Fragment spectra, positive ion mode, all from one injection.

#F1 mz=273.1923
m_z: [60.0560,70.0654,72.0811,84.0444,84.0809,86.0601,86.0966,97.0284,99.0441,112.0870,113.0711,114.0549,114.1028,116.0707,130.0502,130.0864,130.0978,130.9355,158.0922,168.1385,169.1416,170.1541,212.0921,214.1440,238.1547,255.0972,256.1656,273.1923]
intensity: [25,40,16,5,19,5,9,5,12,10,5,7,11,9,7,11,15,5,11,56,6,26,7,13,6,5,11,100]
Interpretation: Ion C12H25N4O3+, likely [M+H]+ of C12H24N4O3; structure open. tR 0.5 min.
Assigned peaks: m/z 273.1923 precursor | m/z 256.1656 C12H22N3O3+ (loss of NH3) | m/z 238.1547 C12H20N3O2+ (loss of H2O + NH3) | m/z 214.1440 C11H20NO3+ (loss of CH5N3) | m/z 170.1541 C10H20NO+ | m/z 168.1385 C10H18NO+ | m/z 158.0922 C6H12N3O2+ | m/z 130.0978 C5H12N3O+ | m/z 130.0864 C6H12NO2+ | m/z 130.0502 C5H8NO3+ | m/z 116.0707 C5H10NO2+ | m/z 114.1028 C5H12N3+ | m/z 114.0549 C5H8NO2+ | m/z 113.0711 C5H9N2O+ | m/z 112.0870 C5H10N3+ | m/z 99.0441 C5H7O2+ | m/z 97.0284 C5H5O2+ | m/z 86.0966 C5H12N+ | m/z 86.0601 C4H8NO+ | m/z 84.0809 C5H10N+ | m/z 84.0444 C4H6NO+ | m/z 72.0811 C4H10N+ | m/z 70.0654 C4H8N+

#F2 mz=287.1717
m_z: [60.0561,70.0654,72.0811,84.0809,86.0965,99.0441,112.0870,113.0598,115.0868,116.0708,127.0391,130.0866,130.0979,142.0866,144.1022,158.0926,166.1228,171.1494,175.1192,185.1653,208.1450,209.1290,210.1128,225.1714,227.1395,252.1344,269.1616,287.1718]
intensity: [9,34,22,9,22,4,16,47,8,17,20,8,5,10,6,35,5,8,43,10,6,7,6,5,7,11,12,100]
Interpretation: Ion C12H23N4O4+, likely [M+H]+ of C12H22N4O4; structure open. Likely class: Carboxylic acids and derivatives. tR 0.5 min.
Possible structures for C12H22N4O4 [M+H]+ (probability): CC(=O)CCCC(=O)NC(CCCNC(=N)N)C(=O)O (in silico) 0.12 | CCC(=O)CCC(=O)NC(CCCNC(=N)N)C(=O)O (in silico) 0.03 | other 0.85
Assigned peaks: m/z 287.1718 precursor | m/z 269.1616 C12H21N4O3+ (loss of H2O) | m/z 252.1344 C12H18N3O3+ (loss of H2O + NH3) | m/z 227.1395 C11H19N2O3+ (loss of CH4N2O) | m/z 225.1714 C11H21N4O+ (loss of CH2O3) | m/z 210.1128 C11H16NO3+ (loss of CH7N3O) | m/z 209.1290 C11H17N2O2+ (loss of CH6N2O2) | m/z 208.1450 C11H18N3O+ (loss of CH5NO3) | m/z 185.1653 C10H21N2O+ | m/z 175.1192 C6H15N4O2+ | m/z 171.1494 C9H19N2O+ | m/z 166.1228 C10H16NO+ | m/z 158.0926 C6H12N3O2+ | m/z 144.1022 C7H14NO2+ | m/z 142.0866 C7H12NO2+ | m/z 130.0979 C5H12N3O+ | m/z 130.0866 C6H12NO2+ | m/z 127.0391 C6H7O3+ | m/z 116.0708 C5H10NO2+ | m/z 115.0868 C5H11N2O+ | m/z 113.0598 C6H9O2+ | m/z 112.0870 C5H10N3+ | m/z 99.0441 C5H7O2+ | m/z 86.0965 C5H12N+ | m/z 84.0809 C5H10N+ | m/z 72.0811 C4H10N+ | m/z 70.0654 C4H8N+

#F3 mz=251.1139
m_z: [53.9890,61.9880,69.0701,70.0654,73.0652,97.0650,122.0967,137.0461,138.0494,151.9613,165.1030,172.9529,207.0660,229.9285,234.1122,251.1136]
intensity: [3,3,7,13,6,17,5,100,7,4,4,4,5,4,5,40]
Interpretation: Composition C11H15N4O3+; not identified further. tR 0.7 min.
Assigned peaks: m/z 251.1136 precursor | m/z 137.0461 C5H5N4O+ | m/z 122.0967 C8H12N+ | m/z 97.0650 C6H9O+ | m/z 73.0652 C4H9O+ | m/z 70.0654 C4H8N+ | m/z 69.0701 C5H9+

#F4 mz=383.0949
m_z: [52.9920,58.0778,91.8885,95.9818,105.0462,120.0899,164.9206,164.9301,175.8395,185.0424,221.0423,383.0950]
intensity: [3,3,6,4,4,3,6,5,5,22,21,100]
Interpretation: Composition C15H20NaO10+; not identified further. tR 0.9 min.
Possible structures for C15H20O10 [M+Na]+ (probability): Glucosyringic acid, COc1cc(C(=O)O)cc(OC)c1OC1OC(CO)C(O)C(O)C1O 0.12 | Benzoic acid + 1O, 2MeO, O-Hex, COc1cc(C(=O)OC2OC(CO)C(O)C(O)C2O)cc(OC)c1O 0.05 | COc1cc(C(=O)OC2C(O)C(O)C(O)C(O)C2O)cc(OC)c1O 0.04 | COc1cc(C(=O)O)cc(CO)c1OC1OC(CO)C(O)C(O)C1O 0.03 | other 0.76
Assigned peaks: m/z 383.0950 precursor | m/z 221.0423 C9H10NaO5+ | m/z 185.0424 C6H10NaO5+

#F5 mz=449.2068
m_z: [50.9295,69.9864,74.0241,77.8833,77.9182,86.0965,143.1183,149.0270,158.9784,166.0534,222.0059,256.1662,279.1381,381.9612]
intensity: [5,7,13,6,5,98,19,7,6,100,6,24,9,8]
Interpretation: Ion C18H33N4O7S+, likely [M+H]+ of C18H32N4O7S; structure open. tR 2.0 min.
Possible structures for C18H32N4O7S [M+H]+ (probability): CC(=O)NC(C)C(=O)NCC(=O)NC(CC(C)C)C(=O)NC(CCS(C)=O)C(=O)O (in silico) 0.06 | CCC(C)C(NC(=O)CNC(=O)C(C)NC(C)=O)C(=O)NC(CCS(C)=O)C(=O)O (in silico) 0.04 | other 0.90
Assigned peaks: m/z 279.1381 C11H23N2O4S+ | m/z 256.1662 C12H22N3O3+ | m/z 166.0534 C5H12NO3S+ | m/z 149.0270 C5H9O3S+ | m/z 143.1183 C7H15N2O+ | m/z 86.0965 C5H12N+ | m/z 74.0241 C2H4NO2+

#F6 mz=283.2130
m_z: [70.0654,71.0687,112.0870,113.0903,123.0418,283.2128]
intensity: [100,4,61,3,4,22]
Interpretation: Ion C14H27N4O2+; neutral C14H26N4O2, RDBE 4; structure open. tR 2.7 min.
Assigned peaks: m/z 283.2128 precursor | m/z 112.0870 C5H10N3+ | m/z 70.0654 C4H8N+

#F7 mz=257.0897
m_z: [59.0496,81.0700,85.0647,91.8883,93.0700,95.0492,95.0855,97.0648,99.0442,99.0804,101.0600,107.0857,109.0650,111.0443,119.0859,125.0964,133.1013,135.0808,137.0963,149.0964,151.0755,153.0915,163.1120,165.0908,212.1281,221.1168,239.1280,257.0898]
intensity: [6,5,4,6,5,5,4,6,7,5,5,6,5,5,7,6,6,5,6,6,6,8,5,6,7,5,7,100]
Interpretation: Composition C12H14N2NaO3+; not identified further. Another ion of the same compound would help confirm this. tR 2.8 min.
Assigned peaks: m/z 257.0898 precursor | m/z 165.0908 C10H13O2+ (loss of C2HN2NaO) | m/z 153.0915 C9H13O2+ | m/z 151.0755 C9H11O2+ | m/z 149.0964 C10H13O+ | m/z 137.0963 C9H13O+ | m/z 135.0808 C9H11O+ | m/z 133.1013 C10H13+ | m/z 125.0964 C8H13O+ | m/z 119.0859 C9H11+ | m/z 111.0443 C6H7O2+ | m/z 109.0650 C7H9O+ | m/z 107.0857 C8H11+ | m/z 101.0600 C5H9O2+ | m/z 99.0804 C6H11O+ | m/z 99.0442 C5H7O2+ | m/z 97.0648 C6H9O+ | m/z 95.0855 C7H11+ | m/z 95.0492 C6H7O+ | m/z 93.0700 C7H9+ | m/z 85.0647 C5H9O+ | m/z 81.0700 C6H9+ | m/z 59.0496 C3H7O+

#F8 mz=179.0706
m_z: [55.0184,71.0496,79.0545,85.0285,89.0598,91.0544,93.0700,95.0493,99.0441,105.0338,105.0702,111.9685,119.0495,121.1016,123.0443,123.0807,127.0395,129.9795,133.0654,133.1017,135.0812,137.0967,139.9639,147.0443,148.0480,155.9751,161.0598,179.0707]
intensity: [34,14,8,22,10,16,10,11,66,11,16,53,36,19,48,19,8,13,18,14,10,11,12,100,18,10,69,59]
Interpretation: Composition C10H11O3+; not identified further. tR 3.0 min.
Assigned peaks: m/z 179.0707 precursor | m/z 161.0598 C10H9O2+ (loss of H2O) | m/z 147.0443 C9H7O2+ (loss of CH4O) | m/z 135.0812 C9H11O+ (loss of CO2) | m/z 133.0654 C9H9O+ (loss of CH2O2) | m/z 127.0395 C6H7O3+ (loss of C4H4) | m/z 123.0807 C8H11O+ (loss of C2O2) | m/z 123.0443 C7H7O2+ (loss of C3H4O) | m/z 119.0495 C8H7O+ (loss of C2H4O2) | m/z 105.0702 C8H9+ (loss of C2H2O3) | m/z 105.0338 C7H5O+ (loss of C3H6O2) | m/z 99.0441 C5H7O2+ (loss of C5H4O) | m/z 95.0493 C6H7O+ (loss of C4H4O2) | m/z 93.0700 C7H9+ (loss of C3H2O3) | m/z 91.0544 C7H7+ (loss of C3H4O3) | m/z 85.0285 C4H5O2+ (loss of C6H6O) | m/z 79.0545 C6H7+ | m/z 71.0496 C4H7O+ | m/z 55.0184 C3H3O+

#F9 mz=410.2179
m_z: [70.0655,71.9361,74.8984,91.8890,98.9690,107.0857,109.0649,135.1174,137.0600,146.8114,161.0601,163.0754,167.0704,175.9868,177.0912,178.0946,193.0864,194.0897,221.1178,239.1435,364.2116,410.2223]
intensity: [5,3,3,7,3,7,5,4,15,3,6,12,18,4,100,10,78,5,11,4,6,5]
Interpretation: Ion C21H32NO7+, likely [M+NH4]+ of C21H28O7; structure open. tR 3.1 min.
Assigned peaks: m/z 410.2223 precursor | m/z 364.2116 C20H30NO5+ (loss of CH2O2) | m/z 221.1178 C13H17O3+ | m/z 193.0864 C11H13O3+ | m/z 177.0912 C11H13O2+ | m/z 167.0704 C9H11O3+ | m/z 163.0754 C10H11O2+ | m/z 161.0601 C10H9O2+ | m/z 137.0600 C8H9O2+ | m/z 135.1174 C10H15+ | m/z 109.0649 C7H9O+ | m/z 107.0857 C8H11+

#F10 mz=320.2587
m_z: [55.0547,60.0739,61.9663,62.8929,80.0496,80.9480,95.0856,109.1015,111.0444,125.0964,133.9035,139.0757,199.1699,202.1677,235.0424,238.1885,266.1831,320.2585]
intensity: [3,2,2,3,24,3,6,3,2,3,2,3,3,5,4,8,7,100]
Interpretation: Composition C20H34NO2+; not identified further. tR 4.0 min.
Possible structures for C20H34NO2 [M]+ (probability): pyridin-1-ium-1-ylmethyl tetradecanoate, CCCCCCCCCCCCCC(=O)OC[n+]1ccccc1 0.16 | other 0.84
Assigned peaks: m/z 320.2585 precursor | m/z 199.1699 C12H23O2+ | m/z 139.0757 C8H11O2+ | m/z 125.0964 C8H13O+ | m/z 111.0444 C6H7O2+ | m/z 109.1015 C8H13+ | m/z 95.0856 C7H11+ | m/z 80.0496 C5H6N+ | m/z 55.0547 C4H7+

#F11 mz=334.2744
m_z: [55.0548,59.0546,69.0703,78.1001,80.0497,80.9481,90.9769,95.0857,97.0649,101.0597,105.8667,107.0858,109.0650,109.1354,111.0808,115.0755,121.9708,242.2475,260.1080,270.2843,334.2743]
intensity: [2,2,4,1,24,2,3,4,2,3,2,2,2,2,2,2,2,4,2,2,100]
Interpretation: Composition C21H36NO2+; not identified further. tR 4.2 min.
Assigned peaks: m/z 334.2743 precursor | m/z 242.2475 C15H32NO+ (loss of C6H4O) | m/z 115.0755 C6H11O2+ | m/z 111.0808 C7H11O+ | m/z 109.0650 C7H9O+ | m/z 107.0858 C8H11+ | m/z 101.0597 C5H9O2+ | m/z 97.0649 C6H9O+ | m/z 95.0857 C7H11+ | m/z 80.0497 C5H6N+ | m/z 69.0703 C5H9+ | m/z 55.0548 C4H7+

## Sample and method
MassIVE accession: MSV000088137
